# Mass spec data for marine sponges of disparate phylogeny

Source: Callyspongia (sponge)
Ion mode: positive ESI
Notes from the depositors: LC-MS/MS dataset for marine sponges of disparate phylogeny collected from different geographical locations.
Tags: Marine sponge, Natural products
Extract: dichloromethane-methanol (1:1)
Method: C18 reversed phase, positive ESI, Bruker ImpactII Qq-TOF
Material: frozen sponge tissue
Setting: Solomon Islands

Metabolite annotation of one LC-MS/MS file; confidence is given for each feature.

dict(Spectrum="F1", Charge="1+", RtSeconds=689, Precursor=395.3295, mz_array=[81.0701, 83.0853, 91.0540, 93.0698, 95.0852, 105.0697, 107.0854, 109.1011, 113.0595, 119.0849, 121.1010, 123.1165, 125.1323, 131.0849, 133.1008, 145.1009, 147.1165, 157.1006, 159.1164, 161.1320, 171.1167, 173.1320, 177.1633, 183.1160, 187.1477, 197.1324, 199.1477, 211.1480, 249.1847, 251.1794, 257.2259, 307.2416, 325.2521, 377.3206, 378.3242, 395.3313], intensity_array=[14, 10, 10, 15, 20, 18, 31, 24, 15, 18, 12, 17, 9, 13, 15, 28, 17, 30, 20, 11, 9, 11, 10, 11, 10, 15, 12, 18, 21, 14, 18, 20, 9, 55, 15, 100], ion=["C6H9+", "C6H11+", "C7H7+", "C7H9+", "C7H11+", "C8H9+", "C8H11+", "C8H13+", "", "C9H11+", "C9H13+", "C9H15+", "C9H17+", "C10H11+", "C10H13+", "C11H13+", "C11H15+", "C12H13+", "C12H15+", "C12H17+", "C13H15+", "C13H17+", "C13H21+", "C14H15+", "C14H19+", "C15H17+", "C15H19+", "C16H19+", "", "C19H23+", "C19H29+", "C23H31+ (loss of C5H12O)", "C23H33O+ (loss of C5H10)", "C28H41+ (loss of H2O)", "", "C28H43O+ precursor"])
-> Composition C28H43O+; not identified further. Likely class: Steroids and steroid derivatives.

dict(Spectrum="F2", Charge="1+", RtSeconds=690, Precursor=336.2520, mz_array=[83.0852, 95.0851, 96.0807, 97.1010, 107.0853, 109.1010, 121.1012, 124.0754, 126.0914, 142.0860, 143.0901, 144.1011, 177.1626, 195.1737, 334.2202, 336.2540], intensity_array=[6, 8, 34, 7, 7, 9, 9, 15, 14, 100, 9, 13, 7, 11, 5, 98], ion=["C6H11+", "C7H11+", "C6H10N+", "C7H13+", "C8H11+", "C8H13+", "C9H13+", "C7H10NO+", "C7H12NO+", "C7H12NO2+", "", "C7H14NO2+", "C13H21+", "C13H23O+", "", "C20H34NO3+ precursor"])
-> Composition C20H34NO3+; not identified further.
Ranked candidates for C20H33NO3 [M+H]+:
- CC1CCC(C)C(=O)N(C)C=CC=CCC(=O)OC(C(C)(C)C)C1 (in silico), p=0.08
- CCCCCCCCC=CCCC(=O)NC1=CC(C)(CC)OC1=O (in silico), p=0.03
- not listed, p=0.89

dict(Spectrum="F3", Charge="1+", RtSeconds=692, Precursor=395.3295, mz_array=[69.0701, 81.0698, 83.0856, 91.0542, 93.0698, 95.0855, 105.0698, 107.0855, 109.1012, 119.0852, 121.1009, 123.1167, 131.0854, 133.1009, 143.0851, 145.1007, 147.1163, 157.1008, 159.1164, 161.1322, 171.1163, 173.1325, 177.1635, 183.1166, 185.1321, 187.1481, 197.1323, 199.1477, 211.1482, 251.1796, 257.2262, 307.2421, 325.2534, 377.3209, 378.3248, 395.3315], intensity_array=[11, 16, 10, 11, 15, 22, 20, 35, 21, 16, 15, 13, 14, 16, 11, 32, 19, 36, 21, 10, 10, 12, 9, 11, 9, 13, 15, 15, 18, 13, 17, 20, 9, 61, 16, 100], ion=["C5H9+", "C6H9+", "C6H11+", "C7H7+", "C7H9+", "C7H11+", "C8H9+", "C8H11+", "C8H13+", "C9H11+", "C9H13+", "C9H15+", "C10H11+", "C10H13+", "C11H11+", "C11H13+", "C11H15+", "C12H13+", "C12H15+", "C12H17+", "C13H15+", "C13H17+", "C13H21+", "C14H15+", "C14H17+", "C14H19+", "C15H17+", "C15H19+", "C16H19+", "C19H23+", "C19H29+", "C23H31+ (loss of C5H12O)", "C23H33O+ (loss of C5H10)", "C28H41+ (loss of H2O)", "", "C28H43O+ precursor"])
-> Composition C28H43O+; not identified further. Likely class: Steroids and steroid derivatives.

dict(Spectrum="F4", Charge="1+", RtSeconds=693, Precursor=291.1941, mz_array=[81.0697, 83.0126, 91.0542, 93.0701, 95.0858, 105.0700, 107.0850, 109.1010, 119.0854, 121.1008, 123.1169, 131.0854, 133.1011, 135.0796, 145.1014, 147.0806, 147.1174, 149.0961, 159.1159, 161.0958, 161.1321, 163.1486, 189.1639, 201.1638, 203.1794, 271.2404, 289.2509, 291.1954], intensity_array=[3, 2, 4, 3, 6, 7, 4, 5, 11, 4, 2, 3, 17, 2, 4, 4, 5, 2, 3, 5, 4, 2, 2, 3, 9, 2, 3, 100], ion=["C6H9+", "C4H3O2+", "C7H7+", "C7H9+", "C7H11+", "C8H9+", "C8H11+", "C8H13+", "C9H11+", "C9H13+", "C9H15+", "C10H11+", "C10H13+", "C9H11O+", "C11H13+", "C10H11O+", "", "C10H13O+", "C12H15+", "C11H13O+", "C12H17+", "C12H19+", "C14H21+", "C15H21+ (loss of C3H6O3)", "C15H23+ (loss of C3H4O3)", "", "", "C18H27O3+ precursor"])
-> Composition C18H27O3+; not identified further.

dict(Spectrum="F5", Charge="1+", RtSeconds=695, Precursor=291.1940, mz_array=[81.0699, 83.0123, 91.0539, 93.0693, 95.0855, 105.0700, 107.0856, 109.1009, 119.0853, 121.1011, 131.0845, 133.1008, 135.1161, 143.0850, 145.1012, 147.0800, 147.1163, 149.0960, 159.1163, 161.0955, 161.1316, 175.1121, 179.1056, 201.1648, 203.1794, 204.1832, 205.0853, 289.2520, 291.1956], intensity_array=[1, 2, 3, 5, 4, 7, 5, 3, 11, 4, 2, 13, 2, 2, 4, 3, 5, 2, 2, 6, 3, 1, 2, 2, 8, 2, 2, 2, 100], ion=["C6H9+", "C4H3O2+", "C7H7+", "C7H9+", "C7H11+", "C8H9+", "C8H11+", "C8H13+", "C9H11+", "C9H13+", "C10H11+", "C10H13+", "C10H15+", "C11H11+", "C11H13+", "C10H11O+", "C11H15+", "C10H13O+", "C12H15+", "C11H13O+", "C12H17+", "C12H15O+", "C11H15O2+", "", "C15H23+ (loss of C3H4O3)", "", "C12H13O3+ (loss of C6H14)", "", "C18H27O3+ precursor"])
-> Likely formula C18H26O3 ([M+H]+, ion C18H27O3+).
Ranked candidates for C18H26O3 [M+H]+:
- Fusarester E, CCC(C)C=C(C)C=C(C)c1oc(OC)c(C)c(=O)c1C, p=0.07
- 15,16-bisnor-13-oxo-8(17),11Elabdadien-19-oic acid, C=C1CCC2C(C)(C(=O)O)CCCC2(C)C1C=CC(C)=O, p=0.05
- not listed, p=0.88

dict(Spectrum="F6", Charge="1+", RtSeconds=697, Precursor=395.3293, mz_array=[69.0700, 81.0700, 83.0855, 91.0544, 93.0697, 95.0856, 105.0695, 107.0854, 109.1009, 119.0851, 121.1009, 123.1169, 131.0854, 133.1010, 143.0856, 145.1008, 147.1160, 157.1010, 159.1167, 161.1318, 171.1162, 173.1322, 177.1633, 183.1168, 187.1479, 197.1321, 199.1483, 211.1479, 251.1793, 253.1943, 257.2264, 307.2424, 325.2526, 377.3206, 378.3245, 395.3309], intensity_array=[11, 16, 10, 11, 20, 25, 18, 35, 21, 17, 15, 11, 15, 20, 12, 33, 20, 36, 22, 11, 10, 12, 9, 11, 12, 17, 12, 18, 13, 9, 16, 20, 9, 61, 18, 100], ion=["C5H9+", "C6H9+", "C6H11+", "C7H7+", "C7H9+", "C7H11+", "C8H9+", "C8H11+", "C8H13+", "C9H11+", "C9H13+", "C9H15+", "C10H11+", "C10H13+", "C11H11+", "C11H13+", "C11H15+", "C12H13+", "C12H15+", "C12H17+", "C13H15+", "C13H17+", "C13H21+", "C14H15+", "C14H19+", "C15H17+", "C15H19+", "C16H19+", "C19H23+", "C19H25+", "C19H29+", "C23H31+ (loss of C5H12O)", "C23H33O+ (loss of C5H10)", "C28H41+ (loss of H2O)", "", "C28H43O+ precursor"])
-> Composition C28H43O+; not identified further. Likely class: Steroids and steroid derivatives.

dict(Spectrum="F7", Charge="1+", RtSeconds=697, Precursor=291.1941, mz_array=[81.0695, 91.0538, 95.0853, 105.0695, 107.0487, 107.0850, 109.1014, 119.0851, 121.1002, 123.1157, 131.0846, 133.1005, 135.1162, 144.0558, 145.0646, 145.1011, 147.0801, 147.1170, 157.0641, 158.0703, 161.0954, 161.1313, 193.0419, 203.1789, 253.1598, 271.2419, 289.1349, 289.2510, 291.1952], intensity_array=[3, 5, 5, 7, 5, 5, 5, 10, 5, 2, 3, 11, 4, 2, 3, 3, 2, 3, 10, 3, 5, 4, 5, 8, 3, 3, 7, 4, 100], ion=["C6H9+", "C7H7+", "C7H11+", "C8H9+", "C7H7O+", "C8H11+", "C8H13+", "C9H11+", "C9H13+", "C9H15+", "C10H11+", "C10H13+", "C10H15+", "C10H8O+•", "C10H9O+", "C11H13+", "C10H11O+", "C11H15+", "C11H9O+", "", "C11H13O+", "C12H17+", "", "C15H23+ (loss of C3H4O3)", "", "", "", "", "C18H27O3+ precursor"])
-> Composition C18H27O3+; not identified further.

dict(Spectrum="F8", Charge="1+", RtSeconds=697, Precursor=524.3691, mz_array=[86.0965, 104.1065, 124.9992, 142.0494, 184.0729, 185.0761, 287.1559, 456.1928, 473.2216, 474.2245, 524.3717], intensity_array=[6, 7, 8, 2, 100, 6, 5, 2, 11, 4, 35], ion=["C5H12N+", "C5H14NO+", "C2H6O4P+", "", "C5H15NO4P+", "", "", "", "", "", "C26H55NO7P+ precursor"])
-> LPC 18:0, C26H54NO7P, [M+H]+; lysophosphatidylcholine by its class-specific fragments.

dict(Spectrum="F9", Charge="1+", RtSeconds=698, Precursor=282.1842, mz_array=[95.0854, 130.0647, 144.0804, 158.0597, 159.0631, 170.0952, 172.0750, 182.0963, 210.0909, 282.1851], intensity_array=[3, 12, 4, 70, 8, 4, 12, 3, 3, 100], ion=["C7H11+", "C9H8N+", "C10H10N+", "C10H8NO+", "", "C12H12N+", "C11H10NO+", "C13H12N+", "C14H12NO+ (loss of C5H12)", "C19H24NO+ precursor"])
-> Likely formula C19H23NO ([M+H]+, ion C19H24NO+).

dict(Spectrum="F10", Charge="1+", RtSeconds=698, Precursor=395.3292, mz_array=[69.0700, 81.0698, 83.0854, 91.0538, 93.0697, 95.0854, 105.0697, 107.0852, 109.1008, 119.0854, 121.1009, 123.1162, 125.1317, 131.0851, 133.1008, 143.0848, 145.1005, 147.1163, 157.1006, 159.1163, 161.1322, 171.1160, 173.1319, 177.1628, 183.1160, 185.1319, 187.1473, 197.1324, 199.1479, 211.1476, 251.1788, 257.2261, 307.2418, 377.3201, 378.3239, 395.3311], intensity_array=[12, 19, 11, 11, 20, 24, 24, 39, 21, 18, 16, 14, 12, 17, 22, 13, 30, 23, 35, 20, 12, 13, 14, 10, 13, 10, 13, 16, 12, 20, 13, 15, 21, 57, 21, 100], ion=["C5H9+", "C6H9+", "C6H11+", "C7H7+", "C7H9+", "C7H11+", "C8H9+", "C8H11+", "C8H13+", "C9H11+", "C9H13+", "C9H15+", "C9H17+", "C10H11+", "C10H13+", "C11H11+", "C11H13+", "C11H15+", "C12H13+", "C12H15+", "C12H17+", "C13H15+", "C13H17+", "C13H21+", "C14H15+", "C14H17+", "C14H19+", "C15H17+", "C15H19+", "C16H19+", "C19H23+", "C19H29+", "C23H31+ (loss of C5H12O)", "C28H41+ (loss of H2O)", "", "C28H43O+ precursor"])
-> Composition C28H43O+; not identified further. Likely class: Steroids and steroid derivatives.

dict(Spectrum="F11", Charge="1+", RtSeconds=699, Precursor=291.1941, mz_array=[81.0694, 91.0538, 93.0700, 95.0853, 105.0703, 107.0489, 107.0849, 109.1006, 119.0852, 121.1008, 123.1166, 133.0643, 133.1011, 144.0559, 145.0639, 145.1012, 147.0796, 157.0643, 158.0711, 159.0794, 161.0951, 161.1318, 171.0793, 179.0248, 183.0807, 193.0413, 195.0383, 197.0946, 203.1791, 219.0574, 233.0727, 253.1588, 271.2414, 289.1354, 289.2512, 291.1951], intensity_array=[3, 4, 3, 8, 7, 12, 5, 5, 9, 6, 3, 3, 12, 6, 8, 3, 4, 28, 9, 4, 4, 4, 3, 4, 5, 18, 6, 4, 7, 4, 3, 9, 3, 18, 3, 100], ion=["C6H9+", "C7H7+", "C7H9+", "C7H11+", "C8H9+", "C7H7O+", "C8H11+", "C8H13+", "C9H11+", "C9H13+", "C9H15+", "C9H9O+", "C10H13+", "C10H8O+•", "C10H9O+", "C11H13+", "C10H11O+", "C11H9O+", "", "C11H11O+", "C11H13O+", "C12H17+", "", "", "", "", "", "", "C15H23+ (loss of C3H4O3)", "", "", "", "", "", "", "C18H27O3+ precursor"])
-> Composition C18H27O3+; not identified further.

dict(Spectrum="F12", Charge="1+", RtSeconds=699, Precursor=524.3701, mz_array=[86.0964, 104.1065, 124.9991, 126.0181, 142.0500, 184.0730, 185.0758, 287.1554, 456.1933, 473.2206, 474.2222, 524.3715], intensity_array=[7, 8, 9, 2, 4, 100, 6, 7, 3, 11, 3, 31], ion=["C5H12N+", "C5H14NO+", "C2H6O4P+", "", "", "C5H15NO4P+", "", "", "", "", "", "C26H55NO7P+ precursor"])
-> Level 3: LPC 18:0 | C26H54NO7P | [M+H]+.

dict(Spectrum="F13", Charge="1+", RtSeconds=701, Precursor=282.1840, mz_array=[107.0489, 130.0651, 150.0267, 158.0595, 159.0631, 172.0754, 282.1852], intensity_array=[16, 10, 5, 76, 8, 15, 100], ion=["C7H7O+", "C9H8N+", "", "C10H8NO+", "", "C11H10NO+", "C19H24NO+ precursor"])
-> Likely formula C19H23NO ([M+H]+, ion C19H24NO+).

dict(Spectrum="F14", Charge="1+", RtSeconds=701, Precursor=524.3692, mz_array=[86.0964, 104.1067, 111.0434, 124.9992, 128.0699, 142.0492, 184.0728, 185.0757, 205.1220, 206.0804, 287.1560, 412.2860, 456.1936, 473.2204, 474.2227, 524.3723], intensity_array=[8, 13, 4, 9, 5, 7, 100, 5, 10, 3, 11, 3, 6, 20, 4, 39], ion=["C5H12N+", "C5H14NO+", "", "C2H6O4P+", "C6H10NO2+", "C6H8NO3+", "C5H15NO4P+", "", "C13H17O2+", "", "", "", "", "", "", "C26H55NO7P+ precursor"])
-> [M+H]+ of LPC 18:0, C26H54NO7P (rule-based lipid annotation).

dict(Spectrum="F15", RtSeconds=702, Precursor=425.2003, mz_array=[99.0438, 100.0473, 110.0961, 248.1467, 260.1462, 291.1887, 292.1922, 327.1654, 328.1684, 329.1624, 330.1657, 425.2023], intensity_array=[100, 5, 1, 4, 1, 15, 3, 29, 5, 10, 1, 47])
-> Not annotated.

dict(Spectrum="F16", Charge="1+", RtSeconds=702, Precursor=416.2234, mz_array=[91.0540, 95.0857, 99.0259, 105.0690, 107.0856, 109.1008, 117.0697, 119.0854, 131.0847, 138.0368, 139.0443, 145.0309, 145.1006, 152.0524, 180.0841, 250.1613, 324.1785, 342.1892, 352.2084, 354.2252, 355.2281, 356.2249, 380.2036, 396.1975, 398.2142, 399.2182, 414.2100, 416.2253], intensity_array=[26, 3, 4, 5, 3, 2, 4, 2, 5, 8, 4, 3, 5, 10, 3, 3, 5, 4, 3, 58, 16, 3, 5, 2, 20, 6, 4, 100], ion=["C7H7+", "C7H11+", "C5H7S+", "C8H9+", "C8H11+", "", "C9H9+", "", "C10H11+", "C7H8NS+", "", "C6H9O2S+", "C11H13+", "C8H10NS+", "C10H14NS+", "C15H24NS+", "C21H26NS+ (loss of C3H8O3)", "C21H28NOS+ (loss of C3H6O2)", "C23H30NS+ (loss of CH2O2 + H2O)", "C23H32NS+ (loss of CH2O3)", "", "", "C24H30NOS+ (loss of 2 H2O)", "", "C24H32NO2S+ (loss of H2O)", "", "", "C24H34NO3S+ precursor"])
-> Likely formula C24H33NO3S ([M+H]+, ion C24H34NO3S+).

dict(Spectrum="F17", Charge="1+", RtSeconds=704, Precursor=334.2729, mz_array=[91.0543, 93.0700, 98.0599, 103.0544, 121.0645, 122.0679, 138.0913, 324.2150, 334.2745], intensity_array=[5, 8, 8, 6, 100, 10, 29, 4, 95], ion=["C7H7+", "C7H9+", "C5H8NO+", "C8H7+", "C8H9O+", "", "C8H12NO+", "", "C21H36NO2+ precursor"])
-> Ion formula probably C21H36NO2+.

dict(Spectrum="F18", Charge="1+", RtSeconds=705, Precursor=416.2239, mz_array=[81.0698, 91.0542, 95.0846, 99.0259, 105.0695, 117.0697, 119.0857, 131.0848, 138.0372, 139.0443, 145.1010, 152.0528, 180.0833, 324.1785, 342.1894, 352.2104, 354.2259, 355.2289, 356.2262, 380.2051, 398.2148, 399.2213, 414.2108, 416.2261], intensity_array=[3, 25, 4, 6, 6, 3, 4, 5, 7, 6, 4, 8, 4, 4, 4, 4, 61, 18, 4, 4, 25, 5, 4, 100], ion=["C6H9+", "C7H7+", "C7H11+", "C5H7S+", "C8H9+", "C9H9+", "C9H11+", "C10H11+", "C7H8NS+", "", "C11H13+", "C8H10NS+", "C10H14NS+", "C21H26NS+ (loss of C3H8O3)", "C21H28NOS+ (loss of C3H6O2)", "", "C23H32NS+ (loss of CH2O3)", "", "", "C24H30NOS+ (loss of 2 H2O)", "C24H32NO2S+ (loss of H2O)", "", "", "C24H34NO3S+ precursor"])
-> Likely formula C24H33NO3S ([M+H]+, ion C24H34NO3S+).
